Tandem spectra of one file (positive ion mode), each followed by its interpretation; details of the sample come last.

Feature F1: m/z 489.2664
{98.0594|130 (C5H8NO+);126.0537|173 (C6H8NO2+);183.1494|464 (C10H19N2O+);211.1433|552 (C11H19N2O2+);215.1379|97 (C10H19N2O3+);227.1389|393 (C11H19N2O3+);230.1395|219;245.1135|835;246.1170|132;279.1344|845;280.1373|141;298.1746|226 (C14H24N3O4+);376.1863|999;377.1901|165;406.2326|135 (C21H32N3O5+ (C4H5NO lost));454.2547|126;462.7738|95;489.2694|144 (C25H37N4O6+ (precursor))}
Annotation: Likely formula C25H36N4O6 ([M+H]+, ion C25H37N4O6+). Class: Polypeptides. (p = 0.96). Retention time: 246 s.
Ranked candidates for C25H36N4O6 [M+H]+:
  CCC(C)C(N)C(=O)N1CCCC1C(=O)N1CCCC1C(=O)NC(Cc1ccc(O)cc1)C(=O)O (in silico), p=0.07
  CC(C)CC(N)C(=O)N1CCCC1C(=O)N1CCCC1C(=O)NC(Cc1ccc(O)cc1)C(=O)O (in silico), p=0.05
  not listed, p=0.88

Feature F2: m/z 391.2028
{98.0956|55 (C6H12N+);116.0697|208 (C5H10NO2+);128.1061|77 (C7H14NO+);164.1074|129 (C10H14NO+);194.1174|42 (C11H16NO2+);212.1284|180 (C11H18NO3+);229.1550|97 (C11H21N2O3+);230.1387|999 (C11H20NO4+);231.1418|135;242.1023|43 (C11H16NO5+);248.1498|97 (C11H22NO5+);307.1649|353 (C16H23N2O4+ (CH8O4 lost));308.1681|42;309.1801|61 (C16H25N2O4+ (CH6O4 lost));337.1772|54 (C17H25N2O5+ (3 H2O lost));355.1856|394 (C17H27N2O6+ (2 H2O lost));356.1898|73;373.1979|132 (C17H29N2O7+ (H2O lost))}
Annotation: Likely formula C17H30N2O8 ([M+H]+, ion C17H31N2O8+). Class: Carboxylic acids and derivatives. (p = 0.94). Retention time: 118 s.
Ranked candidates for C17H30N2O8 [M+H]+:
  CC(C)CC(NCC(=O)C(O)C(O)C(O)CO)C(=O)N1CCCC1C(=O)O (in silico), p=0.17
  CCC(C)C(NCC(=O)C(O)C(O)C(O)CO)C(=O)N1CCCC1C(=O)O (in silico), p=0.03
  not listed, p=0.80

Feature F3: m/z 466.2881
{95.0850|30;97.1002|24;98.9831|38;109.0999|27;121.1002|22;135.1160|22;155.0104|59;173.0211|22;216.0630|41;251.2359|24;294.2793|106 (C19H36NO+);295.2821|23;311.2575|29;325.2736|999 (C20H37O3+);326.2771|207;327.2792|23}
Annotation: Lipid: LPE 17:1 (C22H44NO7P, [M+H]+). Retention time: 627 s.

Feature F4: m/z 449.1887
{96.0425|178 (C5H6NO+);97.0272|132 (C5H5O2+);133.0623|168 (C9H9O+);133.0848|212 (C6H13O3+);140.0338|140 (C6H6NO3+);142.0499|143 (C6H8NO3+);157.0646|347 (C11H9O+);159.0443|184 (C10H7O2+);173.0592|186 (C11H9O2+);215.1076|999 (C14H15O2+);232.1344|729 (C14H18NO2+);233.1180|269;250.1447|316;371.1593|355 (C20H23N2O5+ (C2H6O3 lost));372.1497|123;373.1747|131 (C20H25N2O5+ (C2H4O3 lost));390.1547|115 (C20H24NO7+ (C2H5NO lost));449.1916|383 (C22H29N2O8+ (precursor))}
Annotation: The ion is C22H29N2O8+. Another ion of the same compound would help confirm this. (p = 0.97). Retention time: 384 s.

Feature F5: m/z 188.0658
{97.9675|254;103.0528|737;105.0432|114;105.0684|151;115.0529|291;117.0557|122;117.0699|164 (C9H9+ (H2NNaO2 lost));118.0655|326 (C8H8N+ (CH3NaO2 lost));119.0572|101;120.0798|999 (C8H10N+ (CHNaO2 lost));128.9387|130;131.0540|101;132.0501|180;143.0718|156;144.0819|191;144.1134|254;163.0874|127;170.0603|111}
Annotation: The ion is C9H11NNaO2+. Class: Carboxylic acids and derivatives. Another ion of the same compound would help confirm this. (p = 0.98). Retention time: 274 s.

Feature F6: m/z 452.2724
{95.0844|35;97.1000|32;98.9829|30;121.1004|31;135.1163|25;155.0097|55 (C3H8O5P+);173.0212|23;216.0632|40;237.2206|35;280.2638|114 (C18H34NO+);281.2664|24;311.2580|999 (C19H35O3+);312.2614|194;313.2644|23;391.2253|22}
Annotation: lysophosphatidylethanolamine; LPE 16:1; C21H42NO7P; [M+H]+. Retention time: 591 s.

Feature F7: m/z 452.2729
{95.0845|38;97.1001|36;98.9830|38;109.1006|21;121.1004|34;135.1163|31;155.0101|47;216.0629|37;237.2217|32;280.2634|121 (C18H34NO+);281.2668|23;311.2578|999 (C19H35O3+);312.2613|177;313.2641|26}
Annotation: Lipid: LPE 16:1 (C21H42NO7P, [M+H]+). Retention time: 590 s.

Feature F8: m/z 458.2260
{95.0844|38;97.1008|24;102.0669|32;109.1004|29;117.0689|408 (C9H9+);124.0793|31;129.0685|54 (C10H9+);131.0844|127 (C10H11+);133.0850|32;143.0849|112 (C11H11+);145.1004|26;169.1021|29;215.1825|22;225.1641|25;243.1767|170;286.2171|36;317.2121|999 (C20H29O3+);318.2151|219}
Annotation: lysophosphatidylethanolamine; LPE 17:5; C22H36NO7P; [M+H]+. Retention time: 511 s.

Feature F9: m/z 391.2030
{97.0277|43 (C5H5O2+);116.0700|167 (C5H10NO2+);128.1061|73 (C7H14NO+);164.1078|99 (C10H14NO+);194.1178|51 (C11H16NO2+);212.1275|174 (C11H18NO3+);229.1546|112 (C11H21N2O3+);230.1385|999 (C11H20NO4+);231.1420|123;242.1023|52 (C11H16NO5+);248.1486|82 (C11H22NO5+);307.1654|304 (C16H23N2O4+ (CH8O4 lost));308.1664|72;309.1806|57 (C16H25N2O4+ (CH6O4 lost));355.1865|363 (C17H27N2O6+ (2 H2O lost));356.1890|59;373.1970|125 (C17H29N2O7+ (H2O lost));374.2012|44}
Annotation: Likely formula C17H30N2O8 ([M+H]+, ion C17H31N2O8+). Class: Carboxylic acids and derivatives. (p = 0.93). Retention time: 121 s.
Ranked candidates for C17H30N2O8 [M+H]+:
  CC(C)CC(NCC(=O)C(O)C(O)C(O)CO)C(=O)N1CCCC1C(=O)O (in silico), p=0.17
  CCC(C)C(NCC(=O)C(O)C(O)C(O)CO)C(=O)N1CCCC1C(=O)O (in silico), p=0.03
  not listed, p=0.80

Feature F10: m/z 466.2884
{95.0844|43 (C7H11+);97.1002|38;98.9831|43 (H4O4P+);109.1003|25;135.1161|25;155.0103|53;173.0211|27;216.0631|42;251.2366|23;294.2792|104 (C19H36NO+);295.2815|21;325.2735|999 (C20H37O3+);326.2770|212;327.2799|28}
Annotation: Level 3: LPE 17:1 | C22H44NO7P | [M+H]+. Retention time: 625 s.

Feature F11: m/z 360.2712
{95.0848|148 (C7H11+);104.0338|450 (C3H6NO3+);105.0686|150 (C8H9+);113.0954|533 (C7H13O+);117.0684|99 (C9H9+);133.1014|162 (C10H13+);220.0872|154;266.2475|530 (C17H32NO+ (C2H6O4 lost));267.2512|117;268.2626|117 (C17H34NO+ (C2H4O4 lost));278.2487|875 (C18H32NO+ (CH6O4 lost));279.2535|136;296.2578|999 (C18H34NO2+ (CH2O2 + H2O lost));297.2621|157;314.2689|340 (C18H36NO3+ (CH2O2 lost));324.2538|102 (C19H34NO3+ (2 H2O lost));342.2639|432 (C19H36NO4+ (H2O lost));360.2743|203 (C19H38NO5+ (precursor))}
Annotation: Likely formula C19H37NO5 ([M+H]+, ion C19H38NO5+). (p = 0.96). Retention time: 472 s.
Ranked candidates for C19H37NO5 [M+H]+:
  2-amino-3-hydroxy-2-(hydroxymethyl)-12-oxooctadecanoic acid, CCCCCCC(=O)CCCCCCCCC(O)C(N)(CO)C(=O)O, p=0.43
  CCCCCCCCCCCC=CCC(O)C(O)C(N)(CO)C(=O)O (in silico), p=0.03
  not listed, p=0.54

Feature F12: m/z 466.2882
{95.0845|45 (C7H11+);97.1001|43 (C7H13+);98.9831|55 (H4O4P+);107.0844|20;121.0999|32;135.1166|28;142.0258|22;155.0101|56;173.0204|32;216.0637|34;294.2786|133 (C19H36NO+);295.2820|31;325.2734|999 (C20H37O3+);326.2769|206;327.2802|25;405.2396|20}
Annotation: LPE 17:1, C22H44NO7P, [M+H]+; lysophosphatidylethanolamine by its class-specific fragments. Retention time: 624 s.

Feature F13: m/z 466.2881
{95.0844|73 (C7H11+);97.0995|61 (C7H13+);109.0996|38;111.1160|34;123.1165|30;124.0793|31;135.1168|27;228.1590|26;242.1744|134 (C13H24NO3+);243.1782|25;251.2379|26;256.1897|106 (C14H26NO3+);257.1969|25;294.2798|49 (C19H36NO+);325.2732|999 (C20H37O3+);326.2775|158;327.2792|32;358.2083|27}
Annotation: LPE 17:1, C22H44NO7P, [M+H]+; lysophosphatidylethanolamine by its class-specific fragments. Retention time: 603 s.

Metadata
Organism: Photorhabdus or Xenorhabdus
Instrument: impact
Preparation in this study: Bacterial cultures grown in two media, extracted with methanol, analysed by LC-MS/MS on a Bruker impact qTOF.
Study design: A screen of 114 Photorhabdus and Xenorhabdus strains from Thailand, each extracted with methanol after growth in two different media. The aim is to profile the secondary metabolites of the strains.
Method: Bruker impact qTOF LC-MS/MS
Material: bacterial culture extract
Extract: methanol
Title: PhotoXeno Thai screen
Accession: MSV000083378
